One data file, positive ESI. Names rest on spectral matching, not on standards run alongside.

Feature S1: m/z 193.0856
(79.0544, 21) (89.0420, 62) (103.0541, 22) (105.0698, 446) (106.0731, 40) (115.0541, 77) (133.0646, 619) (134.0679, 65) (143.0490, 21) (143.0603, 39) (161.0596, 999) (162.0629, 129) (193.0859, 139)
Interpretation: Composition C11H13O3+; not identified further. Class: Phenols. Retention time: 2.9 min.

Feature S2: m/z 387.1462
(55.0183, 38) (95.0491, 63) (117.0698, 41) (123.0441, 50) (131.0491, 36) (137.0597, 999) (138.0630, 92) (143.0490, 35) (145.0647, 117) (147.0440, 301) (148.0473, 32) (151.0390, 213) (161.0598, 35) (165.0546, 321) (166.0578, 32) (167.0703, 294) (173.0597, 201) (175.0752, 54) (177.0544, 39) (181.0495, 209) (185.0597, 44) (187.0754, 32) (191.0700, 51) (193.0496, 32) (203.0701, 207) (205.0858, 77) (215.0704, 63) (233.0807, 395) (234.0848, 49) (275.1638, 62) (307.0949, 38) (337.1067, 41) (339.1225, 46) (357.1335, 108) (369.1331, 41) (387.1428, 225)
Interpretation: Composition C21H23O7+; not identified further. Retention time: 2.8 min.

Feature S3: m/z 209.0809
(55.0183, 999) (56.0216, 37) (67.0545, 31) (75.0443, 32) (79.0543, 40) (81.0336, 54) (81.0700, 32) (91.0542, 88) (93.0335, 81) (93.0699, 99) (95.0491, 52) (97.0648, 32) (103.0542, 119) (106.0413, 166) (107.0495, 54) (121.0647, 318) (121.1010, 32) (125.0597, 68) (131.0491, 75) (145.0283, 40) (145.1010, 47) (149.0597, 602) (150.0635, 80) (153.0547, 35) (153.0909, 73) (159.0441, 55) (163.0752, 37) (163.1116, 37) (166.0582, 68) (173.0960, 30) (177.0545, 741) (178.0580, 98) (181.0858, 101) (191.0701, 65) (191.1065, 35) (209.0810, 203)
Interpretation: Losses: CH4O (methanol) to 177.0545. Marker ions: 177.0545 feruloyl acylium, 91.0542 benzyl/tropylium. C11H12O4, [M+H]+: Sinapaldehyde or an isomer (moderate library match). COc1cc(C=CC=O)cc(OC)c1O. Class: Benzenoids > Phenols. Retention time: 2.9 min.

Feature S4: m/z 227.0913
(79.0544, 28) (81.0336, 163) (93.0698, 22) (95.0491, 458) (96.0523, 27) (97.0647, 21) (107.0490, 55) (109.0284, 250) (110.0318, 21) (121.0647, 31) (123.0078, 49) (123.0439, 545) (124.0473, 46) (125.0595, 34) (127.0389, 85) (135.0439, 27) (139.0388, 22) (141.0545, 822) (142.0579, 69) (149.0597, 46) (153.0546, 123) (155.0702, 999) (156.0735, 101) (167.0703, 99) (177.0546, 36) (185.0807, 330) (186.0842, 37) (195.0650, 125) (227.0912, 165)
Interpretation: Composition C11H15O5+; not identified further. Retention time: 2.9 min.

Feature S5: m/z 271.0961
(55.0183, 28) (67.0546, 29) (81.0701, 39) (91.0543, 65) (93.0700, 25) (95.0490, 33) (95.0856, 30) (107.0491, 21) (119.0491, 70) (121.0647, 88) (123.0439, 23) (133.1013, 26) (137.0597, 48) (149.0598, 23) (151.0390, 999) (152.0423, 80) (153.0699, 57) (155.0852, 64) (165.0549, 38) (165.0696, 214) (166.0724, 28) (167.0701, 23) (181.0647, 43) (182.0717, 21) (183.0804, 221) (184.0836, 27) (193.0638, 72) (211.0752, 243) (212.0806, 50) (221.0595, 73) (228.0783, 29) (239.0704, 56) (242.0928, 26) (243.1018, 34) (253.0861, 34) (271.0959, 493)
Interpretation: Assigned ions: 211.0752 C14H11O2+, 151.0390 C8H7O3+. Composition C16H15O4+; not identified further. Retention time: 2.9 min.

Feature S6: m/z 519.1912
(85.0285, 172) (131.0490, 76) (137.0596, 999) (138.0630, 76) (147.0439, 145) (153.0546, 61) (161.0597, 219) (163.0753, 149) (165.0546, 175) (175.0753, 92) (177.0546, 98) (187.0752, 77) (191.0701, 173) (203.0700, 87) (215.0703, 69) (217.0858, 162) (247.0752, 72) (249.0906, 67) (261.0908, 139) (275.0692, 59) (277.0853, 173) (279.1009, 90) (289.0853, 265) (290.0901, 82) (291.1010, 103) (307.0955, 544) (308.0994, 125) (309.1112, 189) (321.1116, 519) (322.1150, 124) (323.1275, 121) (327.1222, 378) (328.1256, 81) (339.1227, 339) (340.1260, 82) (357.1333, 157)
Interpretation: Unknown. Retention time: 2.9 min.

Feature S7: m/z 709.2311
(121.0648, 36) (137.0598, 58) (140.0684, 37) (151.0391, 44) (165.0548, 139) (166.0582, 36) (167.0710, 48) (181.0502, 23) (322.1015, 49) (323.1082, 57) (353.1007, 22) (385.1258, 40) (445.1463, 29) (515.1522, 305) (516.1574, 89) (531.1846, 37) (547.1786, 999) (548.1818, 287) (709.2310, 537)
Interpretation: Assigned ions: 515.1522 C24H28NaO11+, 165.0548 C9H9O3+. [M+Na]+ of Nuezhenide (C31H42O17); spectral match. CC=C1C(OC2OC(CO)C(O)C(O)C2O)OC=C(C(=O)OC)C1CC(=O)OCC1OC(OCCc2ccc(O)cc2)C(O)C(O)C1O Stereochemistry is not determined. Retention time: 2.7 min.

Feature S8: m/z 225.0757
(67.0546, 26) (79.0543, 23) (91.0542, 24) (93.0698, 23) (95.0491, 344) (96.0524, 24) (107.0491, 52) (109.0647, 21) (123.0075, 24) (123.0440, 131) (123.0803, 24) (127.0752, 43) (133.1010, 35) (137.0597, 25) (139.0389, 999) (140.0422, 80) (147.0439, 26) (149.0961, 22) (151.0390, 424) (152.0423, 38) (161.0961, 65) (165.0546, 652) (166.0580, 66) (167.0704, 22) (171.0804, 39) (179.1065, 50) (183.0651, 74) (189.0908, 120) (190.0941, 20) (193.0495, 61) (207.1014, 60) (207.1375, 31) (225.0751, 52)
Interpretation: Composition C11H13O5+; not identified further. Retention time: 2.7 min.
Structure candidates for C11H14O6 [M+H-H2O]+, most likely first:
Elenolic acid, COC(=O)C1=COC(C)C(C=O)C1CC(=O)O, p=0.15
not listed, p=0.85

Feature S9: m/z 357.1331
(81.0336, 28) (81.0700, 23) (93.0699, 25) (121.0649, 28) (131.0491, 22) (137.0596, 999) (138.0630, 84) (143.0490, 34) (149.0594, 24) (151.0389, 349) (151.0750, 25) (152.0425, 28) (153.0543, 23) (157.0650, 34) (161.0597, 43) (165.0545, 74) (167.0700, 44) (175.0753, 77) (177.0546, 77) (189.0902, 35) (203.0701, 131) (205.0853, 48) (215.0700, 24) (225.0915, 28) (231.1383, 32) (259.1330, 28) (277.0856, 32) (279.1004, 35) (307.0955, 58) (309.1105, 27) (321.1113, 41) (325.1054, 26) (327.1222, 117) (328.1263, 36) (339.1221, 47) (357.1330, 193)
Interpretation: Peaks explained: 203.0701 C12H11O3+, 151.0389 C8H7O3+. Composition C20H21O6+; not identified further. Retention time: 2.9 min.

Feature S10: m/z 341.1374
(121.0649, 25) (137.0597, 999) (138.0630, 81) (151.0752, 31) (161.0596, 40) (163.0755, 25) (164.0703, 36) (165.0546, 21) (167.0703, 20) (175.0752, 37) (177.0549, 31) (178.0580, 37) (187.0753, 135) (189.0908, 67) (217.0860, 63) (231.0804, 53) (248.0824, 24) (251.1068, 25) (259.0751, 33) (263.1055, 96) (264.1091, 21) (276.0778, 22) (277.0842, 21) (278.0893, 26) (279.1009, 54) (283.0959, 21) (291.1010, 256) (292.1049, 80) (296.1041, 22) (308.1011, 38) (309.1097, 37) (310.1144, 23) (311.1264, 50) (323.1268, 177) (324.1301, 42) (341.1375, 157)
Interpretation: Composition C20H21O5+; not identified further. Possibly formed in the source. Retention time: 2.9 min.

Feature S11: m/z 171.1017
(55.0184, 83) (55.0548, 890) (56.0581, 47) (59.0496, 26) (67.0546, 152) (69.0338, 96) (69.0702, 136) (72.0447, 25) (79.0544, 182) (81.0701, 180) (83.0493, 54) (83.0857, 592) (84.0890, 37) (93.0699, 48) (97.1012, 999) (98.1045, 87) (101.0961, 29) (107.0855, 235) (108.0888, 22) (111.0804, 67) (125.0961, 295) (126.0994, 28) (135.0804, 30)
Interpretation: Composition C9H15O3+; not identified further. Class: Lactones. Retention time: 2.7 min.

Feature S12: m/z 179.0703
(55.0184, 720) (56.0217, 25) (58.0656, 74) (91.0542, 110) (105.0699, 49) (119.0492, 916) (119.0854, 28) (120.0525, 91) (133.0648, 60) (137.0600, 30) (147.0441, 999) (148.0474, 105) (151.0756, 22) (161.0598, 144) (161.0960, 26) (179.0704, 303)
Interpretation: The precursor loses H2O (water) to 161.0598, CH4O (methanol) to 147.0441. Characteristic ions: 147.0441 coumaroyl acylium. [M+H]+, C10H10O3, O(C)c1cc(C=CC=O)ccc1O, Coniferyl aldehyde [level 2]. Compound class: Phenols. Retention time: 2.8 min.

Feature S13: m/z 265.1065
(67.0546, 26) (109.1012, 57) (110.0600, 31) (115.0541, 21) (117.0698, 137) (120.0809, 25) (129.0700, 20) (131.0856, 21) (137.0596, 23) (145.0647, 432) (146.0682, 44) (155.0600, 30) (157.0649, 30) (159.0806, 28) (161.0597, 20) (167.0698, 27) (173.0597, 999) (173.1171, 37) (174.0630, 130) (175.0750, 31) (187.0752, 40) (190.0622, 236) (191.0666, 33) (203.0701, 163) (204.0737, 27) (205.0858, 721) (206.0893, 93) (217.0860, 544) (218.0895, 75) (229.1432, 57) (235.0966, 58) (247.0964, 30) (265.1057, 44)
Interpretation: Composition C14H17O5+; not identified further. Possibly formed in the source. Retention time: 2.7 min.

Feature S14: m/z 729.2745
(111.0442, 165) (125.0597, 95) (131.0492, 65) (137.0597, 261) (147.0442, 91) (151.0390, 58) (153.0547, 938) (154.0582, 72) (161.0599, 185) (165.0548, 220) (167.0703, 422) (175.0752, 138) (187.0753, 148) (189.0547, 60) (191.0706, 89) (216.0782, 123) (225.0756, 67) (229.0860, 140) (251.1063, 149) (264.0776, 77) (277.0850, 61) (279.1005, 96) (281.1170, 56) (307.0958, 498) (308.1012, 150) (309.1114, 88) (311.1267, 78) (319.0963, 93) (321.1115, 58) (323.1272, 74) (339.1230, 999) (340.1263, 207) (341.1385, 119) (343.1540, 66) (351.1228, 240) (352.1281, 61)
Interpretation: Composition C37H45O15+; not identified further. Retention time: 2.8 min.

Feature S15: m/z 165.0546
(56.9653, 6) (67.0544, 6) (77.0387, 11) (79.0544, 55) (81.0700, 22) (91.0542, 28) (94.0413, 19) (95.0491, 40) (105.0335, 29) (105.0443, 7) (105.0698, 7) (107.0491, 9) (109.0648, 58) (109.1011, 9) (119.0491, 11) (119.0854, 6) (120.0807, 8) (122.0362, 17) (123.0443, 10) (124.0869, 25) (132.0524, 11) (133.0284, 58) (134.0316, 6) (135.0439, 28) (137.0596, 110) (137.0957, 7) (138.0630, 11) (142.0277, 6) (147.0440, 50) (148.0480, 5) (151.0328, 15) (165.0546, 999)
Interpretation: Main product ions: 133.0284 C8H5O2+, 109.0648 C7H9O+. Composition C9H9O3+; not identified further. Possibly formed in the source. Retention time: 2.7 min.

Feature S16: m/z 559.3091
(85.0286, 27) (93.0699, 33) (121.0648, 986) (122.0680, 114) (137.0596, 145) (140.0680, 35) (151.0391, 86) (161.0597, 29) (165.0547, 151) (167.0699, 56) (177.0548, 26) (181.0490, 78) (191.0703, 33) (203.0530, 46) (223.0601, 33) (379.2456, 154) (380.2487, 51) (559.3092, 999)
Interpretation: Unknown. Retention time: 2.7 min.

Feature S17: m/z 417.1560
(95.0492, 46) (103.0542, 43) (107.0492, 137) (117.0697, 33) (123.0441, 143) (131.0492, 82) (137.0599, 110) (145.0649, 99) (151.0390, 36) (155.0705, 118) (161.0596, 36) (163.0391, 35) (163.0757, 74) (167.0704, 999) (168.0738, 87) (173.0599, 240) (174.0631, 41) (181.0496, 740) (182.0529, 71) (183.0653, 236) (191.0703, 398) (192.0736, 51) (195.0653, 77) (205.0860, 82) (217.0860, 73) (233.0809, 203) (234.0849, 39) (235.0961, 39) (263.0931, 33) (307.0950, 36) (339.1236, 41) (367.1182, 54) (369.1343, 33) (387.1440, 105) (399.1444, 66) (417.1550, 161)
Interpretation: Composition C22H25O8+; not identified further. Class: Furanoid lignans. Retention time: 2.8 min.

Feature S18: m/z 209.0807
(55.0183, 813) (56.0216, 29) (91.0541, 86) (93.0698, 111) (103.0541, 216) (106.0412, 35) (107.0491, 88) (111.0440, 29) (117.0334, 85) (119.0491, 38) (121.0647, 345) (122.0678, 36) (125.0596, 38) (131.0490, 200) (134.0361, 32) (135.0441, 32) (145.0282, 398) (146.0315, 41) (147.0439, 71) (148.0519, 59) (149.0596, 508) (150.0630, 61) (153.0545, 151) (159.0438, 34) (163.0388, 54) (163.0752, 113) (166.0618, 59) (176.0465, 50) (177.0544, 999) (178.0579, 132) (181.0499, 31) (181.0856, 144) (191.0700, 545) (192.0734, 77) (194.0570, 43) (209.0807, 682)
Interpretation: Peaks explained: 191.0700 C11H11O3+, 177.0544 C10H9O3+, 55.0183 C3H3O+. Neutral formula C11H12O4 ([M+H]+); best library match Sinapaldehyde, SMILES COc1cc(C=CC=O)cc(OC)c1O. (Phenols). Retention time: 2.7 min.

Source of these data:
Sample origin: Mus musculus
MS platform: Q Exactive
Preparation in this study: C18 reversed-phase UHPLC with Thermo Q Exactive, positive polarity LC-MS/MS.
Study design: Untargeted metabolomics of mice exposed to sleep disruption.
Treatment: sleep disruption (group not specified)
Strain: C57BL/6N
Method: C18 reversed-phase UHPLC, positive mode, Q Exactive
Title: ONR MouseStudy
